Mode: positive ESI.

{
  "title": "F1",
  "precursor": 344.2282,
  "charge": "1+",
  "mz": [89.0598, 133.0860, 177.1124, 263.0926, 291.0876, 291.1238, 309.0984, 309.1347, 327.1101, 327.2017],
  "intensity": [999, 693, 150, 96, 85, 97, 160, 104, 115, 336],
  "annotation": ["C4H9O2+", "C6H13O3+", "C8H17O4+", "", "", "", "", "", "", "C14H31O8+ (NH3 lost)"]
}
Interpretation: heptaethylene glycol, OCCOCCOCCOCCOCCOCCOCCO or a close isomer (C14H30O8, [M+NH4]+). Confidence 0.90. RT = 3.0 min.
Structure candidates for C14H30O8 [M+NH4]+, most likely first: heptaethylene glycol, OCCOCCOCCOCCOCCOCCOCCO (0.15) | something else (0.85)

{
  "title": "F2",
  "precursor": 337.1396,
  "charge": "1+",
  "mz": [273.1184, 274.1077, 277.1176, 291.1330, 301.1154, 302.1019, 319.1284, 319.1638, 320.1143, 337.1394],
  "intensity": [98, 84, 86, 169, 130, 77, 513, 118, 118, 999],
  "annotation": ["", "C15H16NO4+ (CH5NO2 lost)", "C14H17N2O4+ (C2H4O2 lost)", "", "", "C16H16NO5+ (H2O + NH3 lost)", "C16H19N2O5+ (H2O lost)", "", "C16H18NO6+ (NH3 lost)", "C16H21N2O6+ (precursor)"]
}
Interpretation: Composition C16H21N2O6+; not identified further. Confidence 0.99. RT = 3.0 min

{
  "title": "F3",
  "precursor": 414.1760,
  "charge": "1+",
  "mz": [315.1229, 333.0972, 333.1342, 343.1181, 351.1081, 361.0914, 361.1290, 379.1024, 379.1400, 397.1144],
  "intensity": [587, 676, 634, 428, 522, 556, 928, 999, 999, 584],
  "annotation": ["C18H19O5+ (CH9NO4 lost)", "C17H17O7+ (C2H11NO2 lost)", "C18H21O6+ (CH7NO3 lost)", "C19H19O6+ (H9NO3 lost)", "C17H19O8+ (C2H9NO lost)", "", "C19H21O7+ (2 H2O + NH3 lost)", "", "C19H23O8+ (H2O + NH3 lost)", ""]
}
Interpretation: Likely formula C19H24O9 ([M+NH4]+, ion C19H28NO9+). Confidence 0.97. RT = 3.1 min

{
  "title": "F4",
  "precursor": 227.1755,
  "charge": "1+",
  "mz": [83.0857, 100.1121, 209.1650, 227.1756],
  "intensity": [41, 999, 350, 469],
  "annotation": ["C6H11+", "C6H14N+", "C12H21N2O+ (H2O lost)", "C12H23N2O2+ (precursor)"]
}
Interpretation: Composition C12H23N2O2+; not identified further. Confidence 1.00. RT = 3.0 min

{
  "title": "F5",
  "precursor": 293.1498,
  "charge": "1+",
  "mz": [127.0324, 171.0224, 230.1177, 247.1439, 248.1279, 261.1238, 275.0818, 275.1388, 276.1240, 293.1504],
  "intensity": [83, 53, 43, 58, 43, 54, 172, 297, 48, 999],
  "annotation": ["", "", "C14H16NO2+ (CH5NO2 lost)", "C14H19N2O2+ (CH2O2 lost)", "C14H18NO3+ (CH3NO lost)", "C14H17N2O3+ (CH4O lost)", "", "C15H19N2O3+ (H2O lost)", "C15H18NO4+ (NH3 lost)", "C15H21N2O4+ (precursor)"]
}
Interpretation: Composition C15H21N2O4+; not identified further. Confidence 0.98. RT = 3.1 min.
Structure candidates for C15H20N2O4 [M+H]+, most likely first: Epiderstatin, CC1CC(C)C(O)=NC1=CC(=O)CC1CC(=O)N=C(O)C1 (0.08) | Bripiodionen, CC(C)C1OC(=C2C(=O)C(CC(N)=O)N=C2O)C=CC1C (0.05) | something else (0.87)

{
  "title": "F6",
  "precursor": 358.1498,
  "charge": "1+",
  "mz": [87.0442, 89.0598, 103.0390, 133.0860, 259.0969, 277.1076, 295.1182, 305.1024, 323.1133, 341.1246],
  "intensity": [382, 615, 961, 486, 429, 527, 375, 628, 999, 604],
  "annotation": ["C4H7O2+", "C4H9O2+", "C4H7O3+", "C6H13O3+", "C15H15O4+ (CH9NO4 lost)", "C15H17O5+ (CH7NO3 lost)", "C15H19O6+ (CH5NO2 lost)", "C16H17O6+ (2 H2O + NH3 lost)", "C16H19O7+ (H2O + NH3 lost)", "C16H21O8+ (NH3 lost)"]
}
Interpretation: Composition C16H24NO8+; not identified further. Confidence 1.00. RT = 3.1 min

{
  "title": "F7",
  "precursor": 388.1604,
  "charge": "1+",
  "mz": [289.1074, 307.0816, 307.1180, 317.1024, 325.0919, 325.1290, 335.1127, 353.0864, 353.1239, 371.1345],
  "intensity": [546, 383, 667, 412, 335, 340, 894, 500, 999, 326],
  "annotation": ["C16H17O5+ (CH9NO4 lost)", "C15H15O7+ (C2H11NO2 lost)", "C16H19O6+ (CH7NO3 lost)", "C17H17O6+ (H9NO3 lost)", "C15H17O8+ (C2H9NO lost)", "C16H21O7+ (CH5NO2 lost)", "C17H19O7+ (2 H2O + NH3 lost)", "", "C17H21O8+ (H2O + NH3 lost)", "C17H23O9+ (NH3 lost)"]
}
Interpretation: Likely formula C17H22O9 ([M+NH4]+, ion C17H26NO9+). Confidence 0.99. RT = 3.0 min

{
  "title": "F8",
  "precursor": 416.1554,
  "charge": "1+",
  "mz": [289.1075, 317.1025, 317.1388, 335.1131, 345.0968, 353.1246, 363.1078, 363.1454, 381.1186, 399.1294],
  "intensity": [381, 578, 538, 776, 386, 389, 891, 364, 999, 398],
  "annotation": ["C16H17O5+", "C17H17O6+ (CH9NO4 lost)", "", "C17H19O7+ (CH7NO3 lost)", "C18H17O7+ (H9NO3 lost)", "C17H21O8+ (CH5NO2 lost)", "C18H19O8+ (2 H2O + NH3 lost)", "", "C18H21O9+ (H2O + NH3 lost)", "C18H23O10+ (NH3 lost)"]
}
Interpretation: Likely formula C18H22O10 ([M+NH4]+, ion C18H26NO10+). Confidence 0.97. RT = 2.9 min

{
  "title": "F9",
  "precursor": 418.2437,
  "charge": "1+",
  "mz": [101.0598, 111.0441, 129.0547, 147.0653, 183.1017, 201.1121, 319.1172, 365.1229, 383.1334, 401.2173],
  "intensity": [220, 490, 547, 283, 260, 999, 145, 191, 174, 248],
  "annotation": ["C5H9O2+", "C6H7O2+", "C6H9O3+", "C6H11O4+", "C10H15O3+", "C10H17O4+", "", "", "", "C20H33O8+ (NH3 lost)"]
}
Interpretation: Composition C20H36NO8+; not identified further. Confidence 1.00. RT = 3.1 min

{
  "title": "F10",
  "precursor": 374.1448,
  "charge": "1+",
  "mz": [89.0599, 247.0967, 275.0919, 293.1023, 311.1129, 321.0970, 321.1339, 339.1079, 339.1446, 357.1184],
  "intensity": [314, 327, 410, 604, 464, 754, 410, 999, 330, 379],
  "annotation": ["C4H9O2+", "C14H15O4+", "C15H15O5+ (CH9NO4 lost)", "C15H17O6+ (CH7NO3 lost)", "C15H19O7+ (CH5NO2 lost)", "C16H17O7+ (2 H2O + NH3 lost)", "", "C16H19O8+ (H2O + NH3 lost)", "", "C16H21O9+ (NH3 lost)"]
}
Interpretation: Likely formula C16H20O9 ([M+NH4]+, ion C16H24NO9+). Confidence 0.98. RT = 3.1 min

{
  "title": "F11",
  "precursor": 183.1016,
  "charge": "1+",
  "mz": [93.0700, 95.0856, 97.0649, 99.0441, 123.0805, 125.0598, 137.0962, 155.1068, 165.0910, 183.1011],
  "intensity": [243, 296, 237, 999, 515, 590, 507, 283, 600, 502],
  "annotation": ["C7H9+ (C3H6O3 lost)", "C7H11+ (C3H4O3 lost)", "C6H9O+ (C4H6O2 lost)", "C5H7O2+ (C5H8O lost)", "C8H11O+ (C2H4O2 lost)", "C7H9O2+ (C3H6O lost)", "C9H13O+ (CH2O2 lost)", "C9H15O2+ (CO lost)", "C10H13O2+ (H2O lost)", "C10H15O3+ (precursor)"]
}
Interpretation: Composition C10H15O3+; not identified further. Confidence 1.00. RT = 3.1 min

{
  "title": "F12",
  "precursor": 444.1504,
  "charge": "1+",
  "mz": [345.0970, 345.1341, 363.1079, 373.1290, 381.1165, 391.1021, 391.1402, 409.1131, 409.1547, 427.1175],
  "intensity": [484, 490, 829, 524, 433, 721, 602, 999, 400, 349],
  "annotation": ["C18H17O7+ (CH9NO4 lost)", "", "C18H19O8+ (CH7NO3 lost)", "", "", "C19H19O9+ (2 H2O + NH3 lost)", "", "C19H21O10+ (H2O + NH3 lost)", "", ""]
}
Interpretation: Likely formula C19H22O11 ([M+NH4]+, ion C19H26NO11+). Confidence 0.97. RT = 3.1 min

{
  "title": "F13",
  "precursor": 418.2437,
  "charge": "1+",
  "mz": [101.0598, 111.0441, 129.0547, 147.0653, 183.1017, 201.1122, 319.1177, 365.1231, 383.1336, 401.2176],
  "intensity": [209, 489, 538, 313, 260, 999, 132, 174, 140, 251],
  "annotation": ["C5H9O2+", "C6H7O2+", "C6H9O3+", "C6H11O4+", "C10H15O3+", "C10H17O4+", "", "", "", "C20H33O8+ (NH3 lost)"]
}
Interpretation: Composition C20H36NO8+; not identified further. Confidence 1.00. RT = 3.0 min

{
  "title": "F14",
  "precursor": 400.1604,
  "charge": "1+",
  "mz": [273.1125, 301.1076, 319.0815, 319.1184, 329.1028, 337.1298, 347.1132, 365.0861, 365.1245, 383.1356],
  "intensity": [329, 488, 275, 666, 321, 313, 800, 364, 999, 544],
  "annotation": ["C16H17O4+", "C17H17O5+ (CH9NO4 lost)", "C16H15O7+ (C2H11NO2 lost)", "C17H19O6+ (CH7NO3 lost)", "C18H17O6+ (H9NO3 lost)", "", "C18H19O7+ (2 H2O + NH3 lost)", "", "C18H21O8+ (H2O + NH3 lost)", ""]
}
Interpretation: Composition C18H26NO9+; not identified further. Confidence 1.00. RT = 2.9 min

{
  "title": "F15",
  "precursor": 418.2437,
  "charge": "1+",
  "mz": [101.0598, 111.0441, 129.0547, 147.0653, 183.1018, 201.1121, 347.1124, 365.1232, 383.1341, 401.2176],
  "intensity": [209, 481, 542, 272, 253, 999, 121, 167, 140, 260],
  "annotation": ["C5H9O2+", "C6H7O2+", "C6H9O3+", "C6H11O4+", "C10H15O3+", "C10H17O4+", "", "", "", "C20H33O8+ (NH3 lost)"]
}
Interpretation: Composition C20H36NO8+; not identified further. Confidence 1.00. RT = 2.9 min

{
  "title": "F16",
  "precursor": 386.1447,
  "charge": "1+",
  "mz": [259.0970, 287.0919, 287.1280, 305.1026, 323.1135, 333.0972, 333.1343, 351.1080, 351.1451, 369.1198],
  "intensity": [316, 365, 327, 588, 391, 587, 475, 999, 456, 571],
  "annotation": ["C15H15O4+", "C16H15O5+ (CH9NO4 lost)", "", "C16H17O6+ (CH7NO3 lost)", "C16H19O7+ (CH5NO2 lost)", "C17H17O7+ (2 H2O + NH3 lost)", "", "C17H19O8+ (H2O + NH3 lost)", "", ""]
}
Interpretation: Composition C17H24NO9+; not identified further. Confidence 1.00. RT = 3.0 min

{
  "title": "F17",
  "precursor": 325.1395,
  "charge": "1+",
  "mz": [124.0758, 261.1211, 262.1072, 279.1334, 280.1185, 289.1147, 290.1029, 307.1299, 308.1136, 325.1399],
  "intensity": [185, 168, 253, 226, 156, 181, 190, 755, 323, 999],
  "annotation": ["C7H10NO+", "", "C14H16NO4+ (CH5NO2 lost)", "C14H19N2O4+ (CH2O2 lost)", "C14H18NO5+ (CH3NO lost)", "", "C15H16NO5+ (H2O + NH3 lost)", "C15H19N2O5+ (H2O lost)", "C15H18NO6+ (NH3 lost)", "C15H21N2O6+ (precursor)"]
}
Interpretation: Composition C15H21N2O6+; not identified further. Confidence 0.99. RT = 3.0 min

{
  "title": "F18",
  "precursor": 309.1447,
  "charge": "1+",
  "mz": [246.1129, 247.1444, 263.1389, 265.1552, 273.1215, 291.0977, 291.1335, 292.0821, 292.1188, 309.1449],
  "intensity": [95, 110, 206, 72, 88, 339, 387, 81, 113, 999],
  "annotation": ["C14H16NO3+ (CH5NO2 lost)", "C14H19N2O2+ (CH2O3 lost)", "C14H19N2O3+ (CH2O2 lost)", "C14H21N2O3+ (CO2 lost)", "", "", "C15H19N2O4+ (H2O lost)", "", "C15H18NO5+ (NH3 lost)", "C15H21N2O5+ (precursor)"]
}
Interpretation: Composition C15H21N2O5+; not identified further. Confidence 0.99. RT = 3.1 min

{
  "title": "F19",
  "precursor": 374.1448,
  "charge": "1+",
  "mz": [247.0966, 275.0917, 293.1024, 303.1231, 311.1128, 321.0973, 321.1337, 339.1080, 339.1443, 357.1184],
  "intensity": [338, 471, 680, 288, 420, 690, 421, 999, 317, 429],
  "annotation": ["C14H15O4+", "C15H15O5+ (CH9NO4 lost)", "C15H17O6+ (CH7NO3 lost)", "", "C15H19O7+ (CH5NO2 lost)", "C16H17O7+ (2 H2O + NH3 lost)", "", "C16H19O8+ (H2O + NH3 lost)", "", "C16H21O9+ (NH3 lost)"]
}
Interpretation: Likely formula C16H20O9 ([M+NH4]+, ion C16H24NO9+). Confidence 0.99. RT = 3.0 min

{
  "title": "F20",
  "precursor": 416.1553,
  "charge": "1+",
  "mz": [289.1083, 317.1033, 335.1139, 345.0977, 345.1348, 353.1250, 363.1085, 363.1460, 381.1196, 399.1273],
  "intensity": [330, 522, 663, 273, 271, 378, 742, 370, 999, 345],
  "annotation": ["C16H17O5+", "C17H17O6+ (CH9NO4 lost)", "C17H19O7+ (CH7NO3 lost)", "C18H17O7+ (H9NO3 lost)", "", "", "C18H19O8+ (2 H2O + NH3 lost)", "", "C18H21O9+ (H2O + NH3 lost)", "C18H23O10+ (NH3 lost)"]
}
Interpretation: Likely formula C18H22O10 ([M+NH4]+, ion C18H26NO10+). Confidence 0.99. RT = 3.1 min

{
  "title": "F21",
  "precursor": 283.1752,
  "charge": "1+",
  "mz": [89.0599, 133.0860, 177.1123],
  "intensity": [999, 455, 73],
  "annotation": ["C4H9O2+ (piece *CCOCCO)", "C6H13O3+ (piece *CCOCCOCCO)", "C8H17O4+ (piece *CCOCCOCCOCCO)"]
}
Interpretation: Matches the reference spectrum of Hexaethylene glycol. Formula C12H26O7, ion [M+H]+, structure OCCOCCOCCOCCOCCOCCO. Belongs to Organooxygen compounds. RT = 2.9 min

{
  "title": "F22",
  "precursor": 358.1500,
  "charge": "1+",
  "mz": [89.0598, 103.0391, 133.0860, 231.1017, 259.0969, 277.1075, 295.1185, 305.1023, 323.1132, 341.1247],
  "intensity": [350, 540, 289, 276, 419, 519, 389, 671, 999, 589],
  "annotation": ["C4H9O2+", "C4H7O3+", "C6H13O3+", "C14H15O3+", "C15H15O4+ (CH9NO4 lost)", "C15H17O5+ (CH7NO3 lost)", "C15H19O6+ (CH5NO2 lost)", "C16H17O6+ (2 H2O + NH3 lost)", "C16H19O7+ (H2O + NH3 lost)", "C16H21O8+ (NH3 lost)"]
}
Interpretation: Composition C16H24NO8+; not identified further. Confidence 1.00. RT = 3.0 min

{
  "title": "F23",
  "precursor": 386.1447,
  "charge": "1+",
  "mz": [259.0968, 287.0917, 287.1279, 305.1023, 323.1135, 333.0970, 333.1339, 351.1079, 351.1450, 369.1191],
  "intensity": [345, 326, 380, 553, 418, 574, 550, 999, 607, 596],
  "annotation": ["C15H15O4+", "C16H15O5+ (CH9NO4 lost)", "", "C16H17O6+ (CH7NO3 lost)", "C16H19O7+ (CH5NO2 lost)", "C17H17O7+ (2 H2O + NH3 lost)", "", "C17H19O8+ (H2O + NH3 lost)", "", "C17H21O9+ (NH3 lost)"]
}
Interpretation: Likely formula C17H20O9 ([M+NH4]+, ion C17H24NO9+). Confidence 0.96. RT = 3.1 min

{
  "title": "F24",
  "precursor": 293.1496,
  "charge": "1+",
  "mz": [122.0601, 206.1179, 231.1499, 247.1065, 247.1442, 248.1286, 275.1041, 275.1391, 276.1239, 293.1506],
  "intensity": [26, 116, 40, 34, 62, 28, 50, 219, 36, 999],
  "annotation": ["C7H8NO+", "C12H16NO2+ (C3H5NO2 lost)", "C14H19N2O+ (CH2O3 lost)", "", "C14H19N2O2+ (CH2O2 lost)", "C14H18NO3+ (CH3NO lost)", "", "C15H19N2O3+ (H2O lost)", "C15H18NO4+ (NH3 lost)", "C15H21N2O4+ (precursor)"]
}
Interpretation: Composition C15H21N2O4+; not identified further. Confidence 0.99. RT = 2.9 min

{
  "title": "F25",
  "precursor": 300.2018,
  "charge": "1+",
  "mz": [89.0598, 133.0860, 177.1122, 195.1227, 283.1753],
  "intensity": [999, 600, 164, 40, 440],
  "annotation": ["C4H9O2+ (piece *CCOCCO)", "C6H13O3+ (piece *CCOCCOCCO)", "", "C8H19O5+ (piece *OCCOCCOCCOCCO)", "C12H27O7+ (NH3 lost)"]
}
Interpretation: Best structure, with high confidence: Hexaethylene glycol, OCCOCCOCCOCCOCCOCCO (C12H26O7, [M+NH4]+). Class: Organooxygen compounds. Confidence 0.95. RT = 2.9 min.
Structure candidates for C12H26O7 [M+NH4]+, most likely first: Hexaethylene glycol, OCCOCCOCCOCCOCCOCCO (0.95) | something else (0.05)

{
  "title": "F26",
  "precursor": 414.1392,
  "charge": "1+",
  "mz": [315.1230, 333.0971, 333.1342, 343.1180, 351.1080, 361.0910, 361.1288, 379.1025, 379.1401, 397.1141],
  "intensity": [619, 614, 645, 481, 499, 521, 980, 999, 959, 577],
  "annotation": ["", "C17H17O7+ (CH7NO3 lost)", "", "", "C17H19O8+ (CH5NO2 lost)", "C18H17O8+ (2 H2O + NH3 lost)", "", "C18H19O9+ (H2O + NH3 lost)", "", "C18H21O10+ (NH3 lost)"]
}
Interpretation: Composition C18H24NO10+; not identified further. Confidence 0.98. RT = 3.1 min

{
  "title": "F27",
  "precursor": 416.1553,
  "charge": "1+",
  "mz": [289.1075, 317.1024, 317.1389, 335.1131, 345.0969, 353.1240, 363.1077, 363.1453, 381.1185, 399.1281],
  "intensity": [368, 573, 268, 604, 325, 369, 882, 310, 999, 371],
  "annotation": ["C16H17O5+", "C17H17O6+ (CH9NO4 lost)", "", "C17H19O7+ (CH7NO3 lost)", "C18H17O7+ (H9NO3 lost)", "C17H21O8+ (CH5NO2 lost)", "C18H19O8+ (2 H2O + NH3 lost)", "", "C18H21O9+ (H2O + NH3 lost)", "C18H23O10+ (NH3 lost)"]
}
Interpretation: Likely formula C18H22O10 ([M+NH4]+, ion C18H26NO10+). Confidence 0.97. RT = 3.0 min

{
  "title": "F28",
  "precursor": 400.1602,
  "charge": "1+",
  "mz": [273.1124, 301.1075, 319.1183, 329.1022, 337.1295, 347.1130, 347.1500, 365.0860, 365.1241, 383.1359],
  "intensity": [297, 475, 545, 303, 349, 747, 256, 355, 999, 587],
  "annotation": ["C16H17O4+", "C17H17O5+ (CH9NO4 lost)", "C17H19O6+ (CH7NO3 lost)", "C18H17O6+ (H9NO3 lost)", "C17H21O7+ (CH5NO2 lost)", "C18H19O7+ (2 H2O + NH3 lost)", "", "", "C18H21O8+ (H2O + NH3 lost)", ""]
}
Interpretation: Likely formula C18H22O9 ([M+NH4]+, ion C18H26NO9+). Confidence 0.99. RT = 3.0 min

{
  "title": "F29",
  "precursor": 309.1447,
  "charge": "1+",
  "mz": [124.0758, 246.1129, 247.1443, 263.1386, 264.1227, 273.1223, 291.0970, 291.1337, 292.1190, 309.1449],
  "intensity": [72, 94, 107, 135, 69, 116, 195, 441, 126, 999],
  "annotation": ["C7H10NO+", "C14H16NO3+ (CH5NO2 lost)", "C14H19N2O2+ (CH2O3 lost)", "C14H19N2O3+ (CH2O2 lost)", "C14H18NO4+ (CH3NO lost)", "", "", "C15H19N2O4+ (H2O lost)", "C15H18NO5+ (NH3 lost)", "C15H21N2O5+ (precursor)"]
}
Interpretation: Composition C15H21N2O5+; not identified further. Confidence 0.99. RT = 3.0 min

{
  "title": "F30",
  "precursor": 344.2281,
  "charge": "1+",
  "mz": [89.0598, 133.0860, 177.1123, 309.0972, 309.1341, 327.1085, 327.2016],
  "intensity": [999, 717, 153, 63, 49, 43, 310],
  "annotation": ["C4H9O2+", "C6H13O3+", "C8H17O4+", "", "", "", "C14H31O8+ (NH3 lost)"]
}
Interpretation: heptaethylene glycol, OCCOCCOCCOCCOCCOCCOCCO or a close isomer (C14H30O8, [M+NH4]+). Confidence 0.90. RT = 3.0 min.
Structure candidates for C14H30O8 [M+NH4]+, most likely first: heptaethylene glycol, OCCOCCOCCOCCOCCOCCOCCO (0.15) | something else (0.85)

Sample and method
Source given for the study: environmental samples
MS platform: Q Exactive
Study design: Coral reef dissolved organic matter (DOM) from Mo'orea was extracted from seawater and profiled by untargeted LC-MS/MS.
Setting: coral reef, Mo'orea
Material: seawater DOM (PPL extract)
Method: Q Exactive LC-MS/MS, PPL extract
Data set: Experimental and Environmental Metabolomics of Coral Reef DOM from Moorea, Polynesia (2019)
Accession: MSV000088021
